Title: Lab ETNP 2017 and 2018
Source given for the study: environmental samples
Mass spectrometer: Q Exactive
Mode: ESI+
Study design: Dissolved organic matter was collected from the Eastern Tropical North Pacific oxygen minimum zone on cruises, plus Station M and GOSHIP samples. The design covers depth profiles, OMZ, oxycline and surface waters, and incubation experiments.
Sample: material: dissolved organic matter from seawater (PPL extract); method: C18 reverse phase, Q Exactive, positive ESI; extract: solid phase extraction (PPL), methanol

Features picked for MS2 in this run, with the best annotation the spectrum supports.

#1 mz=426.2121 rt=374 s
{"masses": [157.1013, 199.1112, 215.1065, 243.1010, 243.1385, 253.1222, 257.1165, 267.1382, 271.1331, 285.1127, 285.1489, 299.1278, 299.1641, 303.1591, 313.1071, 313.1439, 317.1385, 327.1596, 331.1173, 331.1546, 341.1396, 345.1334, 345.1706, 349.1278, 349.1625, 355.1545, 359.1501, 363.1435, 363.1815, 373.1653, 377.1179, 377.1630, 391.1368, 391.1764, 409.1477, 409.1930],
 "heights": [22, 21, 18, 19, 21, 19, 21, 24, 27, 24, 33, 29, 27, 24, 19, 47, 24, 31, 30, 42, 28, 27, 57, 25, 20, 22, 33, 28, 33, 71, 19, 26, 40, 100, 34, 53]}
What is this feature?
C21H32NO8+; most likely C21H28O8 as [M+NH4]+. No structure assigned. (p = 0.96).
Peak formulas, by exact mass: 157.1013 = C12H13+; 199.1112 = C14H15O+; 215.1065 = C14H15O2+; 243.1385 = C16H19O2+; 267.1382 = C18H19O2+; 285.1489 = C18H21O3+; 299.1278 = C18H19O4+; 299.1641 = C19H23O3+; 303.1591 = C18H23O4+; 313.1071 = C18H17O5+; 313.1439 = C19H21O4+; 317.1385 = C18H21O5+; 327.1596 = C20H23O4+ (loss of CH9NO4); 331.1173 = C18H19O6+ (loss of C3H13NO2); 331.1546 = C19H23O5+ (loss of C2H9NO3); 341.1396 = C20H21O5+ (loss of CH11NO3); 345.1334 = C19H21O6+ (loss of C2H11NO2); 345.1706 = C20H25O5+ (loss of CH7NO3); 349.1278 = C18H21O7+ (loss of C3H11NO); 355.1545 = C21H23O5+ (loss of H9NO3); 359.1501 = C20H23O6+ (loss of CH9NO2); 363.1435 = C19H23O7+ (loss of C2H9NO); 363.1815 = C20H27O6+ (loss of CH5NO2); 373.1653 = C21H25O6+ (loss of 2 H2O + NH3); 391.1764 = C21H27O7+ (loss of H2O + NH3)

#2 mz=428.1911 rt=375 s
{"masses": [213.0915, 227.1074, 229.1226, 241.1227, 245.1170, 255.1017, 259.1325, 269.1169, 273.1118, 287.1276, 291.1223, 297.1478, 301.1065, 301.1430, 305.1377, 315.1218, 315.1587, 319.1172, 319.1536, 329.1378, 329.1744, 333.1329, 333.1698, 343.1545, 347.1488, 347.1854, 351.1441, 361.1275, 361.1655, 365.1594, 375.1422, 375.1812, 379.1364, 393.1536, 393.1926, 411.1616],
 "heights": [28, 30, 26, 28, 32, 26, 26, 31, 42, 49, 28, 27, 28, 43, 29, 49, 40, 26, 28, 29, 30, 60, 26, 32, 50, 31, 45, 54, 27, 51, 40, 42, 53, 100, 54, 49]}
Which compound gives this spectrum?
C20H30NO9+; most likely C20H26O9 as [M+NH4]+. No structure assigned. (p = 0.98).
Peak formulas, by exact mass: 213.0915 = C14H13O2+; 227.1074 = C15H15O2+; 229.1226 = C15H17O2+; 245.1170 = C15H17O3+; 259.1325 = C16H19O3+; 269.1169 = C17H17O3+; 287.1276 = C17H19O4+; 291.1223 = C16H19O5+; 297.1478 = C19H21O3+; 301.1065 = C17H17O5+; 301.1430 = C18H21O4+; 305.1377 = C17H21O5+; 315.1218 = C18H19O5+; 315.1587 = C19H23O4+; 319.1172 = C17H19O6+; 319.1536 = C18H23O5+; 329.1378 = C19H21O5+ (loss of CH9NO4); 333.1329 = C18H21O6+ (loss of C2H9NO3); 333.1698 = C19H25O5+ (loss of CH5NO4); 347.1488 = C19H23O6+ (loss of CH7NO3); 351.1441 = C18H23O7+ (loss of C2H7NO2); 361.1275 = C19H21O7+ (loss of CH9NO2); 365.1594 = C19H25O7+ (loss of CH5NO2); 393.1536 = C20H25O8+ (loss of H2O + NH3)

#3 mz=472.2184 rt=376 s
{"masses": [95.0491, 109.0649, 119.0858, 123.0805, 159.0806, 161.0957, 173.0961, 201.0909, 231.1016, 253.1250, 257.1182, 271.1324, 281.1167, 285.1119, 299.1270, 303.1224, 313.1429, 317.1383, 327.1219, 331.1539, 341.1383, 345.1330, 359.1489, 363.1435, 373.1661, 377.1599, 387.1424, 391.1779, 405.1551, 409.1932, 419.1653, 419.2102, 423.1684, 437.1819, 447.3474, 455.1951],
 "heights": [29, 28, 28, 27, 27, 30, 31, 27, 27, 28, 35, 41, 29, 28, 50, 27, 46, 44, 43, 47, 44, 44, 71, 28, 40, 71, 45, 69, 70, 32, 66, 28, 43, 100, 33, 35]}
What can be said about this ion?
Composition C22H34NO10+; not identified further. (p = 1.00).
Peak formulas, by exact mass: 95.0491 = C6H7O+; 109.0649 = C7H9O+; 119.0858 = C9H11+; 123.0805 = C8H11O+; 159.0806 = C11H11O+; 161.0957 = C11H13O+; 173.0961 = C12H13O+; 201.0909 = C13H13O2+; 231.1016 = C14H15O3+; 257.1182 = C16H17O3+; 313.1429 = C19H21O4+; 327.1219 = C19H19O5+; 331.1539 = C19H23O5+; 341.1383 = C20H21O5+; 345.1330 = C19H21O6+; 359.1489 = C20H23O6+; 363.1435 = C19H23O7+; 373.1661 = C21H25O6+ (loss of CH9NO4); 377.1599 = C20H25O7+ (loss of C2H9NO3); 387.1424 = C21H23O7+ (loss of CH11NO3); 405.1551 = C21H25O8+ (loss of CH9NO2); 437.1819 = C22H29O9+ (loss of H2O + NH3)

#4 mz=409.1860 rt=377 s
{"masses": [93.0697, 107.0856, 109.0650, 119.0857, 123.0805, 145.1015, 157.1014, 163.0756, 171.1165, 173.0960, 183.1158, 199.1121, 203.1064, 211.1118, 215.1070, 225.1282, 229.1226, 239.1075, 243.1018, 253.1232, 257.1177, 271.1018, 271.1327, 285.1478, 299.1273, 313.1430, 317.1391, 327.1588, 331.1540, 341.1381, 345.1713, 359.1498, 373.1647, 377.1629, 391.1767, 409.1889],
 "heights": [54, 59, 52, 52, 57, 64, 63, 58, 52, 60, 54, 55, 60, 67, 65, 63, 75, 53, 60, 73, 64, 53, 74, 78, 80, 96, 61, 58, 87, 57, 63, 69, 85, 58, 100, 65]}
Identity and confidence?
C21H29O8+; most likely C21H28O8 as [M+H]+. No structure assigned. (p = 0.75).
Peak formulas, by exact mass: 93.0697 = C7H9+; 107.0856 = C8H11+; 109.0650 = C7H9O+; 119.0857 = C9H11+; 123.0805 = C8H11O+; 145.1015 = C11H13+; 157.1014 = C12H13+; 163.0756 = C10H11O2+; 171.1165 = C13H15+; 173.0960 = C12H13O+; 199.1121 = C14H15O+; 203.1064 = C13H15O2+; 211.1118 = C15H15O+; 215.1070 = C14H15O2+; 225.1282 = C16H17O+; 229.1226 = C15H17O2+; 243.1018 = C15H15O3+; 257.1177 = C16H17O3+; 271.1327 = C17H19O3+; 285.1478 = C18H21O3+; 299.1273 = C18H19O4+; 313.1430 = C19H21O4+ (loss of C2H8O4); 317.1391 = C18H21O5+ (loss of C3H8O3); 327.1588 = C20H23O4+ (loss of CH6O4); 331.1540 = C19H23O5+ (loss of C2H6O3); 341.1381 = C20H21O5+ (loss of CH8O3); 359.1498 = C20H23O6+ (loss of CH6O2); 373.1647 = C21H25O6+ (loss of 2 H2O); 391.1767 = C21H27O7+ (loss of H2O); 409.1889 = C21H29O8+ precursor

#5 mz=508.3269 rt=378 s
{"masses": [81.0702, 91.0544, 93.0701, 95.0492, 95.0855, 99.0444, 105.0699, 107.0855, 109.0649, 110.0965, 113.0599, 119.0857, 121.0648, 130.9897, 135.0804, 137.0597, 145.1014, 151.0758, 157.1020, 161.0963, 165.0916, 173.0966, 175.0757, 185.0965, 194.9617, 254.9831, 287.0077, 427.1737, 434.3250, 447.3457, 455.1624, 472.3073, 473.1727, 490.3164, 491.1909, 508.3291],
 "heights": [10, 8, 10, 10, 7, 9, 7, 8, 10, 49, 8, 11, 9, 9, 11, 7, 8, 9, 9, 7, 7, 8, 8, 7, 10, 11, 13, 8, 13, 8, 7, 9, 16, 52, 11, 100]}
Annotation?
Composition C28H46NO7+; not identified further. (p = 0.98).
Peak formulas, by exact mass: 81.0702 = C6H9+; 91.0544 = C7H7+; 93.0701 = C7H9+; 95.0492 = C6H7O+; 95.0855 = C7H11+; 99.0444 = C5H7O2+; 105.0699 = C8H9+; 107.0855 = C8H11+; 109.0649 = C7H9O+; 110.0965 = C7H12N+; 113.0599 = C6H9O2+; 119.0857 = C9H11+; 121.0648 = C8H9O+; 135.0804 = C9H11O+; 137.0597 = C8H9O2+; 145.1014 = C11H13+; 151.0758 = C9H11O2+; 157.1020 = C12H13+; 161.0963 = C11H13O+; 165.0916 = C10H13O2+; 173.0966 = C12H13O+; 175.0757 = C11H11O2+; 185.0965 = C13H13O+; 434.3250 = C26H44NO4+ (loss of C2H2O3); 472.3073 = C28H42NO5+ (loss of 2 H2O); 490.3164 = C28H44NO6+ (loss of H2O); 508.3291 = C28H46NO7+ precursor

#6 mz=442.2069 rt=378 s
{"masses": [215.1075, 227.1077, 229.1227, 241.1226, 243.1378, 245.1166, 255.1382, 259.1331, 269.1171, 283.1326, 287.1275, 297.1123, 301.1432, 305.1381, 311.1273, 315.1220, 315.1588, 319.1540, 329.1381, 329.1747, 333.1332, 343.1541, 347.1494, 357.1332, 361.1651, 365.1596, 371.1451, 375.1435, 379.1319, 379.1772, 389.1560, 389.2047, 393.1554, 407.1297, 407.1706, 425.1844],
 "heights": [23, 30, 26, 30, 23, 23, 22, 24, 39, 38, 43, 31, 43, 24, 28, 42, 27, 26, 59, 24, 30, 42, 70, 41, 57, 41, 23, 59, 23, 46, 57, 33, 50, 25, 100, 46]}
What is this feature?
Composition C21H32NO9+; not identified further. (p = 1.00).
Peak formulas, by exact mass: 215.1075 = C14H15O2+; 229.1227 = C15H17O2+; 241.1226 = C16H17O2+; 243.1378 = C16H19O2+; 245.1166 = C15H17O3+; 259.1331 = C16H19O3+; 283.1326 = C18H19O3+; 297.1123 = C18H17O4+; 301.1432 = C18H21O4+; 305.1381 = C17H21O5+; 311.1273 = C19H19O4+; 315.1220 = C18H19O5+; 315.1588 = C19H23O4+; 319.1540 = C18H23O5+; 329.1381 = C19H21O5+; 329.1747 = C20H25O4+; 333.1332 = C18H21O6+; 343.1541 = C20H23O5+ (loss of CH9NO4); 347.1494 = C19H23O6+ (loss of C2H9NO3); 357.1332 = C20H21O6+ (loss of CH11NO3); 361.1651 = C20H25O6+ (loss of CH7NO3); 365.1596 = C19H25O7+ (loss of C2H7NO2); 375.1435 = C20H23O7+ (loss of CH9NO2); 389.2047 = C18H31NO8+•; 393.1554 = C20H25O8+ (loss of CH7NO); 407.1706 = C21H27O8+ (loss of H2O + NH3)

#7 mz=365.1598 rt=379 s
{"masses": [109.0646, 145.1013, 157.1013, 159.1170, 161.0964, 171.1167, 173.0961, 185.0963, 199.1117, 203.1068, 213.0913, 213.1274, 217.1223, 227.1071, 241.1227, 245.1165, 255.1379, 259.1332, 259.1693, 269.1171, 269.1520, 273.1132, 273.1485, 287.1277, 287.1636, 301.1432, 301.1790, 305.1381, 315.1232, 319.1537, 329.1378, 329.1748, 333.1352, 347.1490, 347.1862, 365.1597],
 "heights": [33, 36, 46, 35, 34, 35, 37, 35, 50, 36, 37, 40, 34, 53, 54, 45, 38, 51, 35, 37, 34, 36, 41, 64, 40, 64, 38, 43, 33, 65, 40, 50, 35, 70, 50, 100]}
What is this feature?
Composition C19H25O7+; not identified further. (p = 1.00).
Peak formulas, by exact mass: 109.0646 = C7H9O+; 145.1013 = C11H13+; 157.1013 = C12H13+; 159.1170 = C12H15+; 161.0964 = C11H13O+; 171.1167 = C13H15+; 173.0961 = C12H13O+; 185.0963 = C13H13O+; 199.1117 = C14H15O+; 203.1068 = C13H15O2+; 213.0913 = C14H13O2+; 213.1274 = C15H17O+; 217.1223 = C14H17O2+; 227.1071 = C15H15O2+; 241.1227 = C16H17O2+; 245.1165 = C15H17O3+; 255.1379 = C17H19O2+; 259.1332 = C16H19O3+; 259.1693 = C17H23O2+; 269.1171 = C17H17O3+ (loss of C2H8O4); 273.1132 = C16H17O4+ (loss of C3H8O3); 273.1485 = C17H21O3+ (loss of C2H4O4); 287.1277 = C17H19O4+ (loss of C2H6O3); 287.1636 = C18H23O3+ (loss of CH2O4); 301.1432 = C18H21O4+ (loss of CH2O2 + H2O); 305.1381 = C17H21O5+ (loss of C2H4O2); 315.1232 = C18H19O5+ (loss of CH6O2); 319.1537 = C18H23O5+ (loss of CH2O2); 329.1378 = C19H21O5+ (loss of 2 H2O); 347.1490 = C19H23O6+ (loss of H2O); 365.1597 = C19H25O7+ precursor

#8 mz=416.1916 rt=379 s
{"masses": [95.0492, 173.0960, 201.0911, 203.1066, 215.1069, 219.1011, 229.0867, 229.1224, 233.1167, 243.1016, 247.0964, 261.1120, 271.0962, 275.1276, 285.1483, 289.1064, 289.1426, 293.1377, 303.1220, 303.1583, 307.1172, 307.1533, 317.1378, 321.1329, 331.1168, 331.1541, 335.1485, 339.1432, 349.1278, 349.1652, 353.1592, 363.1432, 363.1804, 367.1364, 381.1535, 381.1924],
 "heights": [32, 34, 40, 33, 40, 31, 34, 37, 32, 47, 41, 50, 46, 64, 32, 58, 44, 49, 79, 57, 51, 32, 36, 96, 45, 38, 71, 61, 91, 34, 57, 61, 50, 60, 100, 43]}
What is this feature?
C19H30NO9+; most likely C19H26O9 as [M+NH4]+. No structure assigned. (p = 0.96).
Peak formulas, by exact mass: 95.0492 = C6H7O+; 173.0960 = C12H13O+; 201.0911 = C13H13O2+; 203.1066 = C13H15O2+; 215.1069 = C14H15O2+; 219.1011 = C13H15O3+; 233.1167 = C14H17O3+; 271.0962 = C16H15O4+; 275.1276 = C16H19O4+; 285.1483 = C18H21O3+; 289.1064 = C16H17O5+; 289.1426 = C17H21O4+; 293.1377 = C16H21O5+; 303.1220 = C17H19O5+; 303.1583 = C18H23O4+; 307.1172 = C16H19O6+; 307.1533 = C17H23O5+; 317.1378 = C18H21O5+ (loss of CH9NO4); 321.1329 = C17H21O6+ (loss of C2H9NO3); 331.1168 = C18H19O6+ (loss of CH11NO3); 335.1485 = C18H23O6+ (loss of CH7NO3); 339.1432 = C17H23O7+ (loss of C2H7NO2); 349.1278 = C18H21O7+ (loss of CH9NO2); 353.1592 = C18H25O7+ (loss of CH5NO2); 363.1432 = C19H23O7+ (loss of 2 H2O + NH3); 381.1535 = C19H25O8+ (loss of H2O + NH3)

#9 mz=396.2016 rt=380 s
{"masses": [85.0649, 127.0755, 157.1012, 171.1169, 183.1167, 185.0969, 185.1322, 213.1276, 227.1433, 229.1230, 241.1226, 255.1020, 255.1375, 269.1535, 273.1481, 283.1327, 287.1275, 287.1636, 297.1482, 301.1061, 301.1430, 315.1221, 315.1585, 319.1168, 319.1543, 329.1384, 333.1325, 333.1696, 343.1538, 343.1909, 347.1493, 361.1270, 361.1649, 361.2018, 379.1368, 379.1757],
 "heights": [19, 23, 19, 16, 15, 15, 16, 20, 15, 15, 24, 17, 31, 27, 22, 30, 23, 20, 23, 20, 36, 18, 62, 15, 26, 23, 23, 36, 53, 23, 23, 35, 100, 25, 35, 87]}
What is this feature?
C20H30NO7+; most likely C20H26O7 as [M+NH4]+. No structure assigned. (p = 0.96).
Peak formulas, by exact mass: 85.0649 = C5H9O+; 127.0755 = C7H11O2+; 157.1012 = C12H13+; 171.1169 = C13H15+; 183.1167 = C14H15+; 185.0969 = C13H13O+; 185.1322 = C14H17+; 213.1276 = C15H17O+; 227.1433 = C16H19O+; 229.1230 = C15H17O2+; 255.1375 = C17H19O2+; 269.1535 = C18H21O2+; 273.1481 = C17H21O3+; 283.1327 = C18H19O3+; 287.1275 = C17H19O4+; 287.1636 = C18H23O3+; 297.1482 = C19H21O3+ (loss of CH9NO4); 301.1061 = C17H17O5+ (loss of C3H13NO2); 301.1430 = C18H21O4+ (loss of C2H9NO3); 315.1221 = C18H19O5+ (loss of C2H11NO2); 315.1585 = C19H23O4+ (loss of CH7NO3); 319.1168 = C17H19O6+ (loss of C3H11NO); 319.1543 = C18H23O5+ (loss of C2H7NO2); 329.1384 = C19H21O5+ (loss of CH9NO2); 333.1325 = C18H21O6+ (loss of C2H9NO); 333.1696 = C19H25O5+ (loss of CH5NO2); 343.1538 = C20H23O5+ (loss of 2 H2O + NH3); 347.1493 = C19H23O6+ (loss of CH7NO); 361.1649 = C20H25O6+ (loss of H2O + NH3); 379.1757 = C20H27O7+ (loss of NH3)

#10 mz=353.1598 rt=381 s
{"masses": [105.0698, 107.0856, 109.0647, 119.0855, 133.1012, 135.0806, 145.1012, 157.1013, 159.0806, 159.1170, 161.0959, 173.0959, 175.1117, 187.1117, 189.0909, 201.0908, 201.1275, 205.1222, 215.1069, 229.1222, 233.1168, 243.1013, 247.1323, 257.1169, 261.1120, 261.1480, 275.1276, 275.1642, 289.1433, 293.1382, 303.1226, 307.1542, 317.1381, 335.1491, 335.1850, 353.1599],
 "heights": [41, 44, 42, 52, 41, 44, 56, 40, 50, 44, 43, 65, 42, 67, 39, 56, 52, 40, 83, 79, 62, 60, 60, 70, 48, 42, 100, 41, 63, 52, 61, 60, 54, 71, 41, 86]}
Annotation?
Composition C18H25O7+; not identified further. (p = 1.00).
Peak formulas, by exact mass: 105.0698 = C8H9+; 107.0856 = C8H11+; 109.0647 = C7H9O+; 119.0855 = C9H11+; 135.0806 = C9H11O+; 145.1012 = C11H13+; 157.1013 = C12H13+; 159.0806 = C11H11O+; 159.1170 = C12H15+; 161.0959 = C11H13O+; 173.0959 = C12H13O+; 175.1117 = C12H15O+; 187.1117 = C13H15O+; 189.0909 = C12H13O2+; 201.0908 = C13H13O2+; 201.1275 = C14H17O+; 205.1222 = C13H17O2+; 215.1069 = C14H15O2+; 229.1222 = C15H17O2+; 233.1168 = C14H17O3+; 243.1013 = C15H15O3+; 247.1323 = C15H19O3+; 257.1169 = C16H17O3+ (loss of C2H8O4); 261.1120 = C15H17O4+ (loss of C3H8O3); 261.1480 = C16H21O3+ (loss of C2H4O4); 275.1276 = C16H19O4+ (loss of C2H6O3); 275.1642 = C17H23O3+ (loss of CH2O4); 289.1433 = C17H21O4+ (loss of CH2O2 + H2O); 293.1382 = C16H21O5+ (loss of C2H4O2); 303.1226 = C17H19O5+ (loss of CH6O2); 307.1542 = C17H23O5+ (loss of CH2O2); 317.1381 = C18H21O5+ (loss of 2 H2O); 335.1491 = C18H23O6+ (loss of H2O); 353.1599 = C18H25O7+ precursor

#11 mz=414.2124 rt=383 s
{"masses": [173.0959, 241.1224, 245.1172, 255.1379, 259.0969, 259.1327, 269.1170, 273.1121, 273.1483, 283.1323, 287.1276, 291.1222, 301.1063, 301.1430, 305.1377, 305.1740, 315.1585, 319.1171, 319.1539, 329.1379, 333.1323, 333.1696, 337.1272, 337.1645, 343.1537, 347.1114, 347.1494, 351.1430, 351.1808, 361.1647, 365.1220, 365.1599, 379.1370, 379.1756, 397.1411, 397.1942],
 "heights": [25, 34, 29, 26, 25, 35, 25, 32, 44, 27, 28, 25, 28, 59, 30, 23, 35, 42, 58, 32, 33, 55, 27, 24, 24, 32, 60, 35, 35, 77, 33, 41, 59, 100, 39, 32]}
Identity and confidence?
C20H32NO8+; most likely C20H28O8 as [M+NH4]+. No structure assigned. (p = 1.00).
Peak formulas, by exact mass: 173.0959 = C12H13O+; 255.1379 = C17H19O2+; 269.1170 = C17H17O3+; 273.1483 = C17H21O3+; 283.1323 = C18H19O3+; 287.1276 = C17H19O4+; 301.1063 = C17H17O5+; 301.1430 = C18H21O4+; 305.1377 = C17H21O5+; 305.1740 = C18H25O4+; 315.1585 = C19H23O4+ (loss of CH9NO4); 319.1171 = C17H19O6+ (loss of C3H13NO2); 319.1539 = C18H23O5+ (loss of C2H9NO3); 329.1379 = C19H21O5+ (loss of CH11NO3); 333.1323 = C18H21O6+ (loss of C2H11NO2); 333.1696 = C19H25O5+ (loss of CH7NO3); 337.1272 = C17H21O7+ (loss of C3H11NO); 337.1645 = C18H25O6+ (loss of C2H7NO2); 343.1537 = C20H23O5+ (loss of H9NO3); 347.1494 = C19H23O6+ (loss of CH9NO2); 351.1430 = C18H23O7+ (loss of C2H9NO); 351.1808 = C19H27O6+ (loss of CH5NO2); 361.1647 = C20H25O6+ (loss of 2 H2O + NH3); 365.1599 = C19H25O7+ (loss of CH7NO); 379.1756 = C20H27O7+ (loss of H2O + NH3)

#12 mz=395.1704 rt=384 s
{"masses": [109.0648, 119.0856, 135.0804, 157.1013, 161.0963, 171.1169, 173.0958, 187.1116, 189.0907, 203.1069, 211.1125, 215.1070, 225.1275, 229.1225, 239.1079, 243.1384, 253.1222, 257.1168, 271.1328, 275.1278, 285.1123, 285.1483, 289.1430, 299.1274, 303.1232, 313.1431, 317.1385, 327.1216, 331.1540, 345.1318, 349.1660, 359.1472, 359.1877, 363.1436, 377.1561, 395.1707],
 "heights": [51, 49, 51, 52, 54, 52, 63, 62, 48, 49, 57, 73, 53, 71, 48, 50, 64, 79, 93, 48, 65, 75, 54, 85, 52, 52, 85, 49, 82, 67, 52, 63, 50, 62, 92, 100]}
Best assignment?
C20H27O8+; most likely C20H26O8 as [M+H]+. No structure assigned. (p = 0.95).
Peak formulas, by exact mass: 109.0648 = C7H9O+; 119.0856 = C9H11+; 135.0804 = C9H11O+; 157.1013 = C12H13+; 161.0963 = C11H13O+; 171.1169 = C13H15+; 173.0958 = C12H13O+; 187.1116 = C13H15O+; 189.0907 = C12H13O2+; 203.1069 = C13H15O2+; 211.1125 = C15H15O+; 215.1070 = C14H15O2+; 225.1275 = C16H17O+; 229.1225 = C15H17O2+; 243.1384 = C16H19O2+; 253.1222 = C17H17O2+; 257.1168 = C16H17O3+; 271.1328 = C17H19O3+; 275.1278 = C16H19O4+; 285.1123 = C17H17O4+; 285.1483 = C18H21O3+; 289.1430 = C17H21O4+; 299.1274 = C18H19O4+ (loss of C2H8O4); 303.1232 = C17H19O5+ (loss of C3H8O3); 313.1431 = C19H21O4+ (loss of CH6O4); 317.1385 = C18H21O5+ (loss of C2H6O3); 327.1216 = C19H19O5+ (loss of CH8O3); 331.1540 = C19H23O5+ (loss of CH2O2 + H2O); 345.1318 = C19H21O6+ (loss of CH6O2); 349.1660 = C19H25O6+ (loss of CH2O2); 363.1436 = C19H23O7+ (loss of CH4O); 395.1707 = C20H27O8+ precursor

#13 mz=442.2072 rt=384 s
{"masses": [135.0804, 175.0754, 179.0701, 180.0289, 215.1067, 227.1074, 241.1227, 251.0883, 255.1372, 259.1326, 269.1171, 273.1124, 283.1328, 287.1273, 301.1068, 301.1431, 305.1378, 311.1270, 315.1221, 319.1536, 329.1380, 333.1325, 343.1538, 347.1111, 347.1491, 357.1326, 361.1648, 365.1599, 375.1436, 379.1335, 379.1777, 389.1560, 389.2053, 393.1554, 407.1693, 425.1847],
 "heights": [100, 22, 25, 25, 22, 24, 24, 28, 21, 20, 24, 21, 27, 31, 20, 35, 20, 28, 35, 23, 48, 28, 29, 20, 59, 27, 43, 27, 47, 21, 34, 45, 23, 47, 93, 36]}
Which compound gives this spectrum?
Composition C21H32NO9+; not identified further. (p = 1.00).
Peak formulas, by exact mass: 135.0804 = C9H11O+; 175.0754 = C11H11O2+; 179.0701 = C10H11O3+; 180.0289 = C8H6NO4+; 215.1067 = C14H15O2+; 227.1074 = C15H15O2+; 241.1227 = C16H17O2+; 259.1326 = C16H19O3+; 283.1328 = C18H19O3+; 301.1431 = C18H21O4+; 305.1378 = C17H21O5+; 311.1270 = C19H19O4+; 315.1221 = C18H19O5+; 319.1536 = C18H23O5+; 329.1380 = C19H21O5+; 333.1325 = C18H21O6+; 343.1538 = C20H23O5+ (loss of CH9NO4); 347.1111 = C18H19O7+ (loss of C3H13NO2); 347.1491 = C19H23O6+ (loss of C2H9NO3); 357.1326 = C20H21O6+ (loss of CH11NO3); 361.1648 = C20H25O6+ (loss of CH7NO3); 365.1599 = C19H25O7+ (loss of C2H7NO2); 375.1436 = C20H23O7+ (loss of CH9NO2); 389.2053 = C18H31NO8+•; 393.1554 = C20H25O8+ (loss of CH7NO); 407.1693 = C21H27O8+ (loss of H2O + NH3)

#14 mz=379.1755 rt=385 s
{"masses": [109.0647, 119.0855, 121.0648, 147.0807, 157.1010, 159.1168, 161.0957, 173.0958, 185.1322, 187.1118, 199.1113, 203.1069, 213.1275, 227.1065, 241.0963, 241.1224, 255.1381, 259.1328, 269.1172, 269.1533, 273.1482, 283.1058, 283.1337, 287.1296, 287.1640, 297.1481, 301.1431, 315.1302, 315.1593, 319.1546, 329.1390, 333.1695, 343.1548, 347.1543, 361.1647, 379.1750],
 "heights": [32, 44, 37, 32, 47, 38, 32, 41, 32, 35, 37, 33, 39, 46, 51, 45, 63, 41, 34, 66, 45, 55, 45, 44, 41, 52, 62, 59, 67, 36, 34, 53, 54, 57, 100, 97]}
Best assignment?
C20H27O7+; most likely C20H26O7 as [M+H]+. No structure assigned. (p = 0.91).
Peak formulas, by exact mass: 109.0647 = C7H9O+; 119.0855 = C9H11+; 121.0648 = C8H9O+; 147.0807 = C10H11O+; 157.1010 = C12H13+; 159.1168 = C12H15+; 161.0957 = C11H13O+; 173.0958 = C12H13O+; 185.1322 = C14H17+; 187.1118 = C13H15O+; 199.1113 = C14H15O+; 203.1069 = C13H15O2+; 213.1275 = C15H17O+; 227.1065 = C15H15O2+; 241.1224 = C16H17O2+; 255.1381 = C17H19O2+; 259.1328 = C16H19O3+; 269.1172 = C17H17O3+; 269.1533 = C18H21O2+; 273.1482 = C17H21O3+; 283.1337 = C18H19O3+ (loss of C2H8O4); 287.1640 = C18H23O3+ (loss of C2H4O4); 297.1481 = C19H21O3+ (loss of CH6O4); 301.1431 = C18H21O4+ (loss of C2H6O3); 315.1593 = C19H23O4+ (loss of CH2O2 + H2O); 319.1546 = C18H23O5+ (loss of C2H4O2); 329.1390 = C19H21O5+ (loss of CH6O2); 333.1695 = C19H25O5+ (loss of CH2O2); 343.1548 = C20H23O5+ (loss of 2 H2O); 361.1647 = C20H25O6+ (loss of H2O); 379.1750 = C20H27O7+ precursor

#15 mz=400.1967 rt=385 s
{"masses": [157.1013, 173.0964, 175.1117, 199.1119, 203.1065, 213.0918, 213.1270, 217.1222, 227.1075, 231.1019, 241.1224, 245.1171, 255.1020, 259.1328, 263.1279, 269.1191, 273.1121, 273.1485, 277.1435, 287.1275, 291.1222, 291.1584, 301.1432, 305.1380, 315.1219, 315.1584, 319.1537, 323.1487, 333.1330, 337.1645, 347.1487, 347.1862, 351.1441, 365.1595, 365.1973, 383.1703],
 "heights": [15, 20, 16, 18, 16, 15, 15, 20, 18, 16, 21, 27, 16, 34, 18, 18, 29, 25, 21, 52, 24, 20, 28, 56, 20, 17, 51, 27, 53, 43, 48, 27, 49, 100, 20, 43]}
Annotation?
C19H30NO8+; most likely C19H26O8 as [M+NH4]+. No structure assigned. (p = 0.96).
Peak formulas, by exact mass: 157.1013 = C12H13+; 173.0964 = C12H13O+; 175.1117 = C12H15O+; 199.1119 = C14H15O+; 203.1065 = C13H15O2+; 213.0918 = C14H13O2+; 213.1270 = C15H17O+; 217.1222 = C14H17O2+; 241.1224 = C16H17O2+; 255.1020 = C16H15O3+; 259.1328 = C16H19O3+; 263.1279 = C15H19O4+; 273.1121 = C16H17O4+; 273.1485 = C17H21O3+; 277.1435 = C16H21O4+; 287.1275 = C17H19O4+; 291.1222 = C16H19O5+; 291.1584 = C17H23O4+; 301.1432 = C18H21O4+ (loss of CH9NO4); 305.1380 = C17H21O5+ (loss of C2H9NO3); 315.1219 = C18H19O5+ (loss of CH11NO3); 319.1537 = C18H23O5+ (loss of CH7NO3); 323.1487 = C17H23O6+ (loss of C2H7NO2); 333.1330 = C18H21O6+ (loss of CH9NO2); 337.1645 = C18H25O6+ (loss of CH5NO2); 347.1487 = C19H23O6+ (loss of 2 H2O + NH3); 351.1441 = C18H23O7+ (loss of CH7NO); 365.1595 = C19H25O7+ (loss of H2O + NH3); 383.1703 = C19H27O8+ (loss of NH3)

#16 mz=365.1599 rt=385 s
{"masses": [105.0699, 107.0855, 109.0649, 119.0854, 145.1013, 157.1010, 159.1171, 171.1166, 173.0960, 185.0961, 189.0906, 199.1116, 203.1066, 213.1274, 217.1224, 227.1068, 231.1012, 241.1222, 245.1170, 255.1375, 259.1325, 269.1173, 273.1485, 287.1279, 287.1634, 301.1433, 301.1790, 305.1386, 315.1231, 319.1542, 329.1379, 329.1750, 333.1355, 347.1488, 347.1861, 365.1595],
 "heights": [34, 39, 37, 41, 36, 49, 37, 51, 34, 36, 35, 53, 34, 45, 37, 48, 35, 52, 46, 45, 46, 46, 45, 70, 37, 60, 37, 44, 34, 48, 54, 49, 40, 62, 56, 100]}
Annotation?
Composition C19H25O7+; not identified further. (p = 1.00).
Peak formulas, by exact mass: 105.0699 = C8H9+; 107.0855 = C8H11+; 109.0649 = C7H9O+; 119.0854 = C9H11+; 145.1013 = C11H13+; 157.1010 = C12H13+; 159.1171 = C12H15+; 171.1166 = C13H15+; 173.0960 = C12H13O+; 185.0961 = C13H13O+; 189.0906 = C12H13O2+; 199.1116 = C14H15O+; 203.1066 = C13H15O2+; 213.1274 = C15H17O+; 217.1224 = C14H17O2+; 227.1068 = C15H15O2+; 231.1012 = C14H15O3+; 241.1222 = C16H17O2+; 245.1170 = C15H17O3+; 255.1375 = C17H19O2+; 259.1325 = C16H19O3+; 269.1173 = C17H17O3+ (loss of C2H8O4); 273.1485 = C17H21O3+ (loss of C2H4O4); 287.1279 = C17H19O4+ (loss of C2H6O3); 287.1634 = C18H23O3+ (loss of CH2O4); 301.1433 = C18H21O4+ (loss of CH2O2 + H2O); 305.1386 = C17H21O5+ (loss of C2H4O2); 315.1231 = C18H19O5+ (loss of CH6O2); 319.1542 = C18H23O5+ (loss of CH2O2); 329.1379 = C19H21O5+ (loss of 2 H2O); 347.1488 = C19H23O6+ (loss of H2O); 365.1595 = C19H25O7+ precursor

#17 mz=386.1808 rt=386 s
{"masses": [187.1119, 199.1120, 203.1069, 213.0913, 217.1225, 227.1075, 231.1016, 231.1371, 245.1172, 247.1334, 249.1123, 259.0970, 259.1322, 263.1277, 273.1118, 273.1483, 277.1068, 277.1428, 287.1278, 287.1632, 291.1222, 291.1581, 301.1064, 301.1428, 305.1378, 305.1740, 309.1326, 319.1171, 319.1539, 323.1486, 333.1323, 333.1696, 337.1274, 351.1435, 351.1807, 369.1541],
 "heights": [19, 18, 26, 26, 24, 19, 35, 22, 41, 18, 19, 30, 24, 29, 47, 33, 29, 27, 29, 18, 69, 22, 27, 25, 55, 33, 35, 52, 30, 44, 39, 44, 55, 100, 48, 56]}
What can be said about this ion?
C18H28NO8+; most likely C18H24O8 as [M+NH4]+. No structure assigned. (p = 0.99).
Peak formulas, by exact mass: 187.1119 = C13H15O+; 199.1120 = C14H15O+; 203.1069 = C13H15O2+; 217.1225 = C14H17O2+; 227.1075 = C15H15O2+; 231.1371 = C15H19O2+; 245.1172 = C15H17O3+; 247.1334 = C15H19O3+; 249.1123 = C14H17O4+; 259.0970 = C15H15O4+; 259.1322 = C16H19O3+; 263.1277 = C15H19O4+; 273.1118 = C16H17O4+; 273.1483 = C17H21O3+; 277.1068 = C15H17O5+; 277.1428 = C16H21O4+; 287.1278 = C17H19O4+ (loss of CH9NO4); 291.1222 = C16H19O5+ (loss of C2H9NO3); 291.1581 = C17H23O4+ (loss of CH5NO4); 301.1064 = C17H17O5+ (loss of CH11NO3); 305.1378 = C17H21O5+ (loss of CH7NO3); 309.1326 = C16H21O6+ (loss of C2H7NO2); 319.1171 = C17H19O6+ (loss of CH9NO2); 323.1486 = C17H23O6+ (loss of CH5NO2); 333.1323 = C18H21O6+ (loss of 2 H2O + NH3); 337.1274 = C17H21O7+ (loss of CH7NO); 351.1435 = C18H23O7+ (loss of H2O + NH3); 369.1541 = C18H25O8+ (loss of NH3)

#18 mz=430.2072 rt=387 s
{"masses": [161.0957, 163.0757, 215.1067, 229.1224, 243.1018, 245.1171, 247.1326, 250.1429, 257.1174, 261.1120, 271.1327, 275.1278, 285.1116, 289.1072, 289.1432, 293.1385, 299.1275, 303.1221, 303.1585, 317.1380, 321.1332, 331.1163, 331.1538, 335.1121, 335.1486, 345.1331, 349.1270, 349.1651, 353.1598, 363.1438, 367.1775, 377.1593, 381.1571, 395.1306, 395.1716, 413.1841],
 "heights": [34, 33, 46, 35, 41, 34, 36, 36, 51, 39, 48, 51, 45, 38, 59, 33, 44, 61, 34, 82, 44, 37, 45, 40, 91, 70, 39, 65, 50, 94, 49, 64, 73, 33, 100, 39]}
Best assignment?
Composition C20H32NO9+; not identified further. (p = 1.00).
Peak formulas, by exact mass: 161.0957 = C11H13O+; 163.0757 = C10H11O2+; 215.1067 = C14H15O2+; 229.1224 = C15H17O2+; 247.1326 = C15H19O3+; 250.1429 = C14H20NO3+; 271.1327 = C17H19O3+; 285.1116 = C17H17O4+; 289.1432 = C17H21O4+; 293.1385 = C16H21O5+; 299.1275 = C18H19O4+; 303.1221 = C17H19O5+; 303.1585 = C18H23O4+; 317.1380 = C18H21O5+; 321.1332 = C17H21O6+; 331.1163 = C18H19O6+ (loss of C2H13NO3); 331.1538 = C19H23O5+ (loss of CH9NO4); 335.1121 = C17H19O7+ (loss of C3H13NO2); 335.1486 = C18H23O6+ (loss of C2H9NO3); 345.1331 = C19H21O6+ (loss of CH11NO3); 349.1270 = C18H21O7+ (loss of C2H11NO2); 349.1651 = C19H25O6+ (loss of CH7NO3); 353.1598 = C18H25O7+ (loss of C2H7NO2); 363.1438 = C19H23O7+ (loss of CH9NO2); 377.1593 = C20H25O7+ (loss of 2 H2O + NH3); 395.1716 = C20H27O8+ (loss of H2O + NH3)
